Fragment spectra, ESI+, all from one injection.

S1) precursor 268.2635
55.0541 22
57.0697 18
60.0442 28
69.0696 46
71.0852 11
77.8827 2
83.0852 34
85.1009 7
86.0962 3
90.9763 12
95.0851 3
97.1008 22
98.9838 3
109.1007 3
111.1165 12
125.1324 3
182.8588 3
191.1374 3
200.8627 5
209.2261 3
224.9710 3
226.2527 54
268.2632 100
Tentative composition C17H34NO+. Eluted at 10.0 min.
Fragment ions: 268.2632 C17H34NO+ (precursor) | 226.2527 C15H32N+ (loss of C2H2O) | 209.2261 C15H29+ (loss of C2H5NO) | 125.1324 C9H17+ | 111.1165 C8H15+ | 109.1007 C8H13+ | 97.1008 C7H13+ | 95.0851 C7H11+ | 86.0962 C5H12N+ | 85.1009 C6H13+ | 83.0852 C6H11+ | 71.0852 C5H11+ | 69.0696 C5H9+ | 60.0442 C2H6NO+ | 57.0697 C4H9+ | 55.0541 C4H7+

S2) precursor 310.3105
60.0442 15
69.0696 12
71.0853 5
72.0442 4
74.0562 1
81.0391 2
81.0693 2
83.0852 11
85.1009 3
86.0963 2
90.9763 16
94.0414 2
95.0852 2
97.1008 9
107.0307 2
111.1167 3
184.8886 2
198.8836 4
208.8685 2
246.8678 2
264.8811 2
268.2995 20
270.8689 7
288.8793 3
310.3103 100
The ion is C20H40NO+. Eluted at 9.7 min.
Fragment ions: 310.3103 C20H40NO+ (precursor) | 268.2995 C18H38N+ (loss of C2H2O) | 111.1167 C8H15+ | 97.1008 C7H13+ | 95.0852 C7H11+ | 86.0963 C5H12N+ | 85.1009 C6H13+ | 83.0852 C6H11+ | 81.0693 C6H9+ | 72.0442 C3H6NO+ | 71.0853 C5H11+ | 69.0696 C5H9+ | 60.0442 C2H6NO+
Structure candidates for C20H39NO [M+H]+, most likely first: N-[(Z)-octadec-9-enyl]acetamide, CCCCCCCCC=CCCCCCCCCNC(C)=O: 0.30 | none of these: 0.70

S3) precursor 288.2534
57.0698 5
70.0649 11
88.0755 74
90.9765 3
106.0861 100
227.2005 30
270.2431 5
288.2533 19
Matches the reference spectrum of Lauryl diethanolamide. Formula C16H33NO3, ion [M+H]+, structure CCCCCCCCCCCC(=O)N(CCO)CCO. Chain isomers are possible. Eluted at 9.1 min.
Fragment ions: 288.2533 C16H34NO3+ (precursor) | 270.2431 C16H32NO2+ (loss of H2O) | 227.2005 C14H27O2+ (loss of C2H7NO) | 106.0861 C4H12NO2+ | 88.0755 C4H10NO+ | 70.0649 C4H8N+ | 57.0698 C4H9+

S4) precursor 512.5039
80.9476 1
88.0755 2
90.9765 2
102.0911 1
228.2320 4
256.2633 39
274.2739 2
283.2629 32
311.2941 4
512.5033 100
The ion is C32H66NO3+. Eluted at 10.3 min.
Fragment ions: 512.5033 C32H66NO3+ (precursor) | 311.2941 C20H39O2+ | 283.2629 C18H35O2+ | 274.2739 C16H36NO2+ | 256.2633 C16H34NO+ | 228.2320 C14H30NO+ | 88.0755 C4H10NO+

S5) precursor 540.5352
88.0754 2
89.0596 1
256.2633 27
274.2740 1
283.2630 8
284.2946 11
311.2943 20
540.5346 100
The ion is C34H70NO3+. Eluted at 10.6 min.
Fragment ions: 540.5346 C34H70NO3+ (precursor) | 311.2943 C20H39O2+ | 284.2946 C18H38NO+ | 283.2630 C18H35O2+ | 256.2633 C16H34NO+ | 88.0754 C4H10NO+

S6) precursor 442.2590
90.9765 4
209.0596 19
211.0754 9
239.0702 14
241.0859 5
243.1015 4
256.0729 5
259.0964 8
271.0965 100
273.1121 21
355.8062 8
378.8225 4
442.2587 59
The ion is C26H36NO5+. Eluted at 9.5 min.
Fragment ions: 442.2587 C26H36NO5+ (precursor) | 273.1121 C16H17O4+ | 271.0965 C16H15O4+ | 259.0964 C15H15O4+ | 241.0859 C15H13O3+ | 239.0702 C15H11O3+ | 211.0754 C14H11O2+ | 209.0596 C14H9O2+

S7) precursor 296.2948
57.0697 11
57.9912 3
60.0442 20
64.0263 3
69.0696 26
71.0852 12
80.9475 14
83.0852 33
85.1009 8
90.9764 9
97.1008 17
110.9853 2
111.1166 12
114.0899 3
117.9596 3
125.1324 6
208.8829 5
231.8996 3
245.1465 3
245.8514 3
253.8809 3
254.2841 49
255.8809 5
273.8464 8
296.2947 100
The ion is C19H38NO+. Eluted at 9.2 min.
Fragment ions: 296.2947 C19H38NO+ (precursor) | 254.2841 C17H36N+ (loss of C2H2O) | 125.1324 C9H17+ | 111.1166 C8H15+ | 97.1008 C7H13+ | 85.1009 C6H13+ | 83.0852 C6H11+ | 71.0852 C5H11+ | 69.0696 C5H9+ | 60.0442 C2H6NO+ | 57.0697 C4H9+

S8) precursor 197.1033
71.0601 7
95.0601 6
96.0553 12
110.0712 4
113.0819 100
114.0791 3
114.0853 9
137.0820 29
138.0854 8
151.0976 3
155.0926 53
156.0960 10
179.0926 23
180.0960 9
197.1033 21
C8H13N4O2+; most likely C8H12N4O2 as [M+H]+. No structure assigned. Eluted at 10.7 min.
Fragment ions: 197.1033 C8H13N4O2+ (precursor) | 179.0926 C8H11N4O+ (loss of H2O) | 155.0926 C6H11N4O+ (loss of C2H2O) | 137.0820 C6H9N4+ (loss of C2H4O2) | 113.0819 C4H9N4+ (loss of C4H4O2) | 110.0712 C5H8N3+ (loss of C3H5NO2) | 96.0553 C4H6N3+ | 95.0601 C5H7N2+ | 71.0601 C3H7N2+

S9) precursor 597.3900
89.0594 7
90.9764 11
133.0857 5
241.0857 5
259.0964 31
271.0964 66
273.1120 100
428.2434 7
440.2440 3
C35H53N2O6+; most likely C35H52N2O6 as [M+H]+. No structure assigned. Eluted at 10.2 min.
Fragment ions: 428.2434 C25H34NO5+ | 273.1120 C16H17O4+ | 271.0964 C16H15O4+ | 259.0964 C15H15O4+ | 241.0857 C15H13O3+
Structure candidates for C35H52N2O6 [M+H]+, most likely first: COc1cc(CNC(=O)CCCCC=CC(C)C)cc(-c2cc(CNC(=O)CCCCCC(C)C)cc(OC)c2O)c1O (in silico): 0.23 | none of these: 0.77

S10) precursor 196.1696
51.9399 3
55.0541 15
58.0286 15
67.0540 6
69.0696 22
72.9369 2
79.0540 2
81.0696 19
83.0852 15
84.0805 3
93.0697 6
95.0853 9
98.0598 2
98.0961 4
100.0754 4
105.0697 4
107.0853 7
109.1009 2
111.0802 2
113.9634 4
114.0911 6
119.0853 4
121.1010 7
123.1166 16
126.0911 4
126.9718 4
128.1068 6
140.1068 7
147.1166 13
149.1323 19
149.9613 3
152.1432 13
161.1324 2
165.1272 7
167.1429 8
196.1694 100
The ion is C12H22NO+. Eluted at 9.3 min.
Fragment ions: 196.1694 C12H22NO+ (precursor) | 167.1429 C11H19O+ (loss of CH3N) | 165.1272 C11H17O+ (loss of CH5N) | 161.1324 C12H17+ (loss of H2O + NH3) | 152.1432 C10H18N+ (loss of C2H4O) | 149.1323 C11H17+ (loss of CH5NO) | 147.1166 C11H15+ (loss of CH7NO) | 140.1068 C8H14NO+ (loss of C4H8) | 128.1068 C7H14NO+ (loss of C5H8) | 126.0911 C7H12NO+ (loss of C5H10) | 123.1166 C9H15+ (loss of C3H7NO) | 121.1010 C9H13+ (loss of C3H9NO) | 119.0853 C9H11+ (loss of C3H11NO) | 114.0911 C6H12NO+ (loss of C6H10) | 111.0802 C7H11O+ (loss of C5H11N) | 109.1009 C8H13+ (loss of C4H9NO) | 107.0853 C8H11+ (loss of C4H11NO) | 105.0697 C8H9+ (loss of C4H13NO) | 100.0754 C5H10NO+ (loss of C7H12) | 98.0961 C6H12N+ (loss of C6H10O) | 98.0598 C5H8NO+ (loss of C7H14) | 95.0853 C7H11+ | 93.0697 C7H9+ | 84.0805 C5H10N+ | 83.0852 C6H11+ | 81.0696 C6H9+ | 79.0540 C6H7+ | 69.0696 C5H9+ | 67.0540 C5H7+ | 58.0286 C2H4NO+ | 55.0541 C4H7+

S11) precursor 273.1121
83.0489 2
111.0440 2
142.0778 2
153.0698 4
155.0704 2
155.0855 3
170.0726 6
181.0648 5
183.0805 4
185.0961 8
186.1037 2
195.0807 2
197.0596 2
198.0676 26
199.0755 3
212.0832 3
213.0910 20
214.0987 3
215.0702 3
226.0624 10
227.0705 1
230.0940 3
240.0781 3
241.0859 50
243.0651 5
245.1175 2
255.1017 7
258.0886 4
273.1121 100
The ion is C16H17O4+. May be an in-source fragment of S9. Eluted at 10.2 min.
Fragment ions: 273.1121 C16H17O4+ (precursor) | 255.1017 C16H15O3+ (loss of H2O) | 243.0651 C14H11O4+ (loss of C2H6) | 241.0859 C15H13O3+ (loss of CH4O) | 226.0624 C14H10O3+• | 215.0702 C13H11O3+ (loss of C3H6O) | 213.0910 C14H13O2+ (loss of C2H4O2) | 199.0755 C13H11O2+ (loss of C3H6O2) | 198.0676 C13H10O2+• | 185.0961 C13H13O+ (loss of C3H4O3) | 183.0805 C13H11O+ (loss of C3H6O3) | 181.0648 C13H9O+ (loss of C3H8O3) | 170.0726 C12H10O+• | 155.0855 C12H11+ | 155.0704 C8H11O3+ | 153.0698 C12H9+

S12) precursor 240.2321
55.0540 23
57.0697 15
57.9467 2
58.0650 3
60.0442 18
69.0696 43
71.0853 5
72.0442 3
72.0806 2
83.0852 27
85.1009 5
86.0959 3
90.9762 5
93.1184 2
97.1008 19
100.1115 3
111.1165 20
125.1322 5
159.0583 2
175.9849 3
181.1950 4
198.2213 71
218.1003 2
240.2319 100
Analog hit: N-(10-hydroxy-10-methylundecyl)acetamide | CC(=O)NCCCCCCCCCC(C)(C)O | [M+H-H2O]+ | delta +14.0157 | +CH2. 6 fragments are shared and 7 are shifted. That gives C15H30NO+. Suggests one more CH2 (methylated form or homolog). The link is tentative. Eluted at 10.3 min.
Fragment ions: 240.2319 C15H30NO+ (precursor) | 198.2213 C13H28N+ (loss of C2H2O) | 125.1322 C9H17+ | 111.1165 C8H15+ | 100.1115 C6H14N+ | 97.1008 C7H13+ | 85.1009 C6H13+ | 83.0852 C6H11+ | 72.0442 C3H6NO+ | 71.0853 C5H11+ | 69.0696 C5H9+ | 60.0442 C2H6NO+ | 57.0697 C4H9+ | 55.0540 C4H7+

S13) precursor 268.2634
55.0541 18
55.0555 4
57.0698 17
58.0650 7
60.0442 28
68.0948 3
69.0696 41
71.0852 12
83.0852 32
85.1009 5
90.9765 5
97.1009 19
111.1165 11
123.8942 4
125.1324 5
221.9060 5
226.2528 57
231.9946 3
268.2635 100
Tentative composition C17H34NO+. Eluted at 9.2 min.
Fragment ions: 268.2635 C17H34NO+ (precursor) | 226.2528 C15H32N+ (loss of C2H2O) | 125.1324 C9H17+ | 111.1165 C8H15+ | 97.1009 C7H13+ | 85.1009 C6H13+ | 83.0852 C6H11+ | 71.0852 C5H11+ | 69.0696 C5H9+ | 60.0442 C2H6NO+ | 58.0650 C3H8N+ | 57.0698 C4H9+ | 55.0541 C4H7+

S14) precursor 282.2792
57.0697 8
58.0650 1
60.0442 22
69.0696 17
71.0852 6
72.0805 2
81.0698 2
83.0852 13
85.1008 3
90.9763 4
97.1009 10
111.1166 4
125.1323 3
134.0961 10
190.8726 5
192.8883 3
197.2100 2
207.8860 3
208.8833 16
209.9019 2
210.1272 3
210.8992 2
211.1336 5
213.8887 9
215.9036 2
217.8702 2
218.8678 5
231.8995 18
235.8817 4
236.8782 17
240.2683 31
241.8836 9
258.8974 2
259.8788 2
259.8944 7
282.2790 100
The ion is C18H36NO+. Eluted at 9.1 min.
Fragment ions: 282.2790 C18H36NO+ (precursor) | 240.2683 C16H34N+ (loss of C2H2O) | 125.1323 C9H17+ | 111.1166 C8H15+ | 97.1009 C7H13+ | 85.1008 C6H13+ | 83.0852 C6H11+ | 81.0698 C6H9+ | 72.0805 C4H10N+ | 71.0852 C5H11+ | 69.0696 C5H9+ | 60.0442 C2H6NO+ | 58.0650 C3H8N+ | 57.0697 C4H9+
Structure candidates, most likely first: CCCCCCC=CCCCCCCCCNC(C)=O as [M+H]+ (in silico): 0.09 | N-[(2S,3R)-3-hydroxyhexadecan-2-yl]acetamide, CCCCCCCCCCCCCC(O)C(C)NC(C)=O as [M+H-H2O]+: 0.03 | none of these: 0.88

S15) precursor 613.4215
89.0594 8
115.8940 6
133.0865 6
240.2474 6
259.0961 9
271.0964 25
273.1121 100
The ion is C36H57N2O6+. Eluted at 10.7 min.
Fragment ions: 273.1121 C16H17O4+ | 271.0964 C16H15O4+ | 259.0961 C15H15O4+

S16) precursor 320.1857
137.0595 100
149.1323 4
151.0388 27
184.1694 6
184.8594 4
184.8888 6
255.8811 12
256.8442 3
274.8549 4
The ion is C18H26NO4+. Eluted at 9.5 min.
Fragment ions: 184.1694 C11H22NO+ | 151.0388 C8H7O3+ | 137.0595 C8H9O2+

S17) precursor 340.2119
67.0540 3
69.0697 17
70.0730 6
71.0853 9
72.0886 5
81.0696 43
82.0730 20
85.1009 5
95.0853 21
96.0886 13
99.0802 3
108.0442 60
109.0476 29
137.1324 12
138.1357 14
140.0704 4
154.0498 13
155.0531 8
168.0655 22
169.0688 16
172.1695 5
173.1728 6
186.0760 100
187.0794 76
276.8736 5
The ion is C18H30NO5+. Eluted at 9.2 min.
Fragment ions: 186.0760 C8H12NO4+ | 172.1695 C10H22NO+ | 168.0655 C8H10NO3+ | 154.0498 C7H8NO3+ | 140.0704 C7H10NO2+ | 137.1324 C10H17+ | 108.0442 C6H6NO+ | 95.0853 C7H11+ | 85.1009 C6H13+ | 81.0696 C6H9+ | 71.0853 C5H11+ | 69.0697 C5H9+

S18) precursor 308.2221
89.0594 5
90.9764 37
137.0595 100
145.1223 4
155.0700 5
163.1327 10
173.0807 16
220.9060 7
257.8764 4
The ion is C18H30NO3+. Likely class: Phenols. Eluted at 9.8 min.
Fragment ions: 163.1327 C8H19O3+ | 155.0700 C8H11O3+ | 137.0595 C8H9O2+

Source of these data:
Instrument: Orbitrap Fusion Lumos
Method: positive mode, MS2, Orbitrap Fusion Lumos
Run type: pooled QC
Data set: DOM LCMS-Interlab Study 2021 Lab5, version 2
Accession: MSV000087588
